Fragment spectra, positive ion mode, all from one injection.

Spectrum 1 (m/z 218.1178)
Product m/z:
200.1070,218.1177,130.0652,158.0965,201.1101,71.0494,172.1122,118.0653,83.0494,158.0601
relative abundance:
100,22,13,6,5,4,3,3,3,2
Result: Likely formula C13H15NO2 ([M+H]+, ion C13H16NO2+). Observed at 3.8 min.
Chance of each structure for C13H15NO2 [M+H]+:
- 15% 4-(1H-indol-3-yl)-3-methylbutanoic acid, CC(CC(=O)O)Cc1c[nH]c2ccccc12
- 11% 1-hydroxy-1-(1H-indol-3-yl)-3-methylbutan-2-one, CC(C)C(=O)C(O)c1c[nH]c2ccccc12
- 74% something else

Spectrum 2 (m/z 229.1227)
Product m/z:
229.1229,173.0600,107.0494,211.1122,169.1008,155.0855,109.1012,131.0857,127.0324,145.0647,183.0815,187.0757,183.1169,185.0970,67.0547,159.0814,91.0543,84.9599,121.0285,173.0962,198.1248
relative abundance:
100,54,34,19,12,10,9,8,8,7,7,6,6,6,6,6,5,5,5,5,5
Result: Composition C15H17O2+; not identified further. Observed at 4.1 min.

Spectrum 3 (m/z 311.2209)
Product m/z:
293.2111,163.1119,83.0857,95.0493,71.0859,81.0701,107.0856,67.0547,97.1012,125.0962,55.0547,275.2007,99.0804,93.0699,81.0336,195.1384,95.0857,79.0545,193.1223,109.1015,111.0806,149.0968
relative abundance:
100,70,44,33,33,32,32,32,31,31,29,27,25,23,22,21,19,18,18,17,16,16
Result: Composition C18H31O4+; not identified further. Observed at 4.6 min.

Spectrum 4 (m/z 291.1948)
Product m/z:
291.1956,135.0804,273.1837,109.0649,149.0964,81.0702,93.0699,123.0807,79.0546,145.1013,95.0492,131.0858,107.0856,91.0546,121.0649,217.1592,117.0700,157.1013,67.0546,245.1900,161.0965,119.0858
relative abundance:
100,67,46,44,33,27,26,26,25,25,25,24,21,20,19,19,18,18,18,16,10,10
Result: Composition C18H27O3+; not identified further. Observed at 4.5 min.

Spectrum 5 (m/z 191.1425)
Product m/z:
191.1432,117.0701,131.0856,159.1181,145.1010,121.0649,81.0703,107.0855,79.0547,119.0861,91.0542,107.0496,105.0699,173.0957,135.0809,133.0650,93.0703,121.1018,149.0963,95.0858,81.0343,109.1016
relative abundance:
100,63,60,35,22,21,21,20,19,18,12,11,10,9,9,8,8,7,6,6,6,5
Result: Composition C13H19O+; not identified further. Observed at 4.9 min.

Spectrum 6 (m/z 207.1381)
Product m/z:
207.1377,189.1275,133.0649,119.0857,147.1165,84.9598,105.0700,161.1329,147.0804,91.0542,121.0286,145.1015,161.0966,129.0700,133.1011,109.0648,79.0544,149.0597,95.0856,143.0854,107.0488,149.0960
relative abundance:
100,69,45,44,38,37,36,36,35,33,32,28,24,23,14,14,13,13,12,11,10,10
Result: Likely formula C13H18O2 ([M+H]+, ion C13H19O2+). Observed at 3.6 min.
Chance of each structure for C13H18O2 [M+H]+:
- 5% CC1=CCC2(O1)C(C)=CC(=O)CC2(C)C
- 5% 4-Oxo-b-ionone, CC(=O)C=CC1=C(C)C(=O)CCC1(C)C
- 5% 3,5,5-trimethyl-4-[(E)-3-oxobut-1-enyl]cyclohex-2-en-1-one, CC(=O)C=CC1C(C)=CC(=O)CC1(C)C
- 3% C=C1C=CCC(C)(C)C1(O)C=CC(C)=O
- 82% something else

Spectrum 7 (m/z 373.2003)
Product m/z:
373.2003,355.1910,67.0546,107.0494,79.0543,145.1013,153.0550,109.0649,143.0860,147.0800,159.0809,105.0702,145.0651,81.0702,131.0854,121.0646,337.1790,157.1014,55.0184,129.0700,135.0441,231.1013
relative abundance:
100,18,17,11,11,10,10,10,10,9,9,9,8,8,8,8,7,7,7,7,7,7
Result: Composition C22H29O5+; not identified further. Observed at 4.5 min.

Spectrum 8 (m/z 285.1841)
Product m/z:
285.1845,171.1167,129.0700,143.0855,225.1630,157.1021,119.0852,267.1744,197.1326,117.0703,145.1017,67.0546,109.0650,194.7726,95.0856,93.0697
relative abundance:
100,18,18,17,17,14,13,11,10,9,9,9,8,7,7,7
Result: Composition C19H25O2+; not identified further. Observed at 4.8 min.

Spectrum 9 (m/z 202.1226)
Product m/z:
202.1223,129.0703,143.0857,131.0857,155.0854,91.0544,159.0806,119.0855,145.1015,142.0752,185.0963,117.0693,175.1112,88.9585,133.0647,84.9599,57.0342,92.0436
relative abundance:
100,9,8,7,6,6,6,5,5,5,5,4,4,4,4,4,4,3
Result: Ion formula probably C13H16NO+. Observed at 4.1 min.

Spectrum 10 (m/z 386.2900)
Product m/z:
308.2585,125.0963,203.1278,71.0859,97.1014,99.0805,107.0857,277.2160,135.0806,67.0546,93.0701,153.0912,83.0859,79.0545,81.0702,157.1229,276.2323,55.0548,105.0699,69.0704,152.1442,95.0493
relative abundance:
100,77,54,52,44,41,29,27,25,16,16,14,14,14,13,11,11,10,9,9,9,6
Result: The ion is best explained as C21H40NO5+. Observed at 4.6 min.

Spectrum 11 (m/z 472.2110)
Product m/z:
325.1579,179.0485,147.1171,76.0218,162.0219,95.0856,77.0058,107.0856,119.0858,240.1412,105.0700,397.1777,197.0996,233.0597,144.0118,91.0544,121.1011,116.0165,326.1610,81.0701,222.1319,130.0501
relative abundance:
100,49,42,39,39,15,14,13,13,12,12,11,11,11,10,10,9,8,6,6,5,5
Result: Likely formula C21H33N3O7S ([M+H]+, ion C21H34N3O7S+). Class: Carboxylic acids and derivatives. Observed at 3.8 min.

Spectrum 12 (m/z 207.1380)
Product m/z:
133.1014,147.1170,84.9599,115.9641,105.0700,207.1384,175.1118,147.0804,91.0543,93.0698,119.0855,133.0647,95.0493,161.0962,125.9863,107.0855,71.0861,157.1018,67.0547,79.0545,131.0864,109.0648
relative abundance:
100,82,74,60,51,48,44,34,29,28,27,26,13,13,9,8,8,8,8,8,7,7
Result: Composition C13H19O2+; not identified further. Observed at 4.7 min.
Chance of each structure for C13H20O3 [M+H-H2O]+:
- 36% Methyl jasmonate, CCC=CCC1C(=O)CCC1CC(=O)OC
- 9% C=C(C)C1CC=C(C)C(O)(CC(=O)OC)C1
- 9% methyl 2-(2-hydroxy-2-adamantyl)acetate, COC(=O)CC1(O)C2CC3CC(C2)CC1C3
- 4% methyl 2-(5-hydroxy-2-adamantyl)acetate, COC(=O)CC1C2CC3CC1CC(O)(C3)C2
- 42% something else

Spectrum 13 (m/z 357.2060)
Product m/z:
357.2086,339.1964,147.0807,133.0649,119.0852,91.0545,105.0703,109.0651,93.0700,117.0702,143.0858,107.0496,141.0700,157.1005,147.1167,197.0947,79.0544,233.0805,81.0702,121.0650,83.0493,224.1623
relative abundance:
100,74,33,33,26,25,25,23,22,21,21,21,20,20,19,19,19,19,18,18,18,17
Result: Composition C22H29O4+; not identified further. Observed at 4.3 min.

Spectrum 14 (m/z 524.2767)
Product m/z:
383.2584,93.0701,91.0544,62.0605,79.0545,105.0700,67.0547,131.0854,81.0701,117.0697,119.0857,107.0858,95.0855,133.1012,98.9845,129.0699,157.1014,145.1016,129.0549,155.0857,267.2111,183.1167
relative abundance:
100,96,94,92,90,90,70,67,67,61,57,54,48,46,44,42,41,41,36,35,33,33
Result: Ion C27H43NO7P+; neutral C27H42NO7P, RDBE 8; structure open. Observed at 4.9 min.

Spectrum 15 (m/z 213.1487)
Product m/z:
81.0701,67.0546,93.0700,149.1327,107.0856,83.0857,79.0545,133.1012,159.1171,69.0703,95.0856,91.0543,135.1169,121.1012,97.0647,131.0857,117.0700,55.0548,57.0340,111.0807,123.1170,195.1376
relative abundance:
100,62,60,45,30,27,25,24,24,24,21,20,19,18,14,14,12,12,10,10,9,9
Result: Composition C12H21O3+; not identified further. Observed at 4.4 min.

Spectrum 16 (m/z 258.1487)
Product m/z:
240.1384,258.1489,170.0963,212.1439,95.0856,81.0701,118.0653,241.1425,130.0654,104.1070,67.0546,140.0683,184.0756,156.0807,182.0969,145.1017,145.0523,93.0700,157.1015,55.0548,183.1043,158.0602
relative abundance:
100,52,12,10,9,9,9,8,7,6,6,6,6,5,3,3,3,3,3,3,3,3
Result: Likely formula C16H19NO2 ([M+H]+, ion C16H20NO2+). Observed at 4.9 min.

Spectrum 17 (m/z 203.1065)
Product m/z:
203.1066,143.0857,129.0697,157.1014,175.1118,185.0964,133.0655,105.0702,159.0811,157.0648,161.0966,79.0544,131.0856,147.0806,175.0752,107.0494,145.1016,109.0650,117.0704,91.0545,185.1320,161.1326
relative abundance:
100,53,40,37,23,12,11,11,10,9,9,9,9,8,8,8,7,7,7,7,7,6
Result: Composition C13H15O2+; not identified further. Observed at 3.5 min.

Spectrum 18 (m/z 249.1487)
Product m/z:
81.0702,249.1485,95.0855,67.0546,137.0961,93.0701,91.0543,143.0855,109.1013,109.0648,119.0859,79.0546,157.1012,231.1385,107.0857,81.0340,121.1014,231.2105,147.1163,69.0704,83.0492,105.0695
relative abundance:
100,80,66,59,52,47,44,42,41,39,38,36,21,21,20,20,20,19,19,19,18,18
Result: Composition C15H21O3+; not identified further. Observed at 4.4 min.

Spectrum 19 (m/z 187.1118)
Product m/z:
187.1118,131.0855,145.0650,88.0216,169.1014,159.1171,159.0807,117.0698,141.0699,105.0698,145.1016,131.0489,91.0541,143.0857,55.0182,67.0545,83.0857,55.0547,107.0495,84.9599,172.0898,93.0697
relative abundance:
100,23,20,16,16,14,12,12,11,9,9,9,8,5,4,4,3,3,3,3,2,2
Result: Composition C13H15O+; not identified further. Observed at 4.0 min.

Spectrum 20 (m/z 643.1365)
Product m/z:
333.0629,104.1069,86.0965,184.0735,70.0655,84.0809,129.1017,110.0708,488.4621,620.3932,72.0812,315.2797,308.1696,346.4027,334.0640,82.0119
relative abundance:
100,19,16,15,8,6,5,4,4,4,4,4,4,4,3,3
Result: Composition C24H28N8NaO8S2+; not identified further. Class: Benzene and substituted derivatives. This ion alone may not settle the call. Observed at 3.6 min.

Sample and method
Organism or sample type: Mus musculus
MS platform: Q Exactive
Study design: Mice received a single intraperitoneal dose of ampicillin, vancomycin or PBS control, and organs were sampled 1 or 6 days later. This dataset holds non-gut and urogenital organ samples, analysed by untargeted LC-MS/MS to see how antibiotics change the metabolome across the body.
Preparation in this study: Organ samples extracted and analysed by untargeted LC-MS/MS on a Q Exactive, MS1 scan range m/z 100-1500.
Run details: material: heart; sex: female
Dataset: ABX 3D Mouse Plates 22-28
Accession: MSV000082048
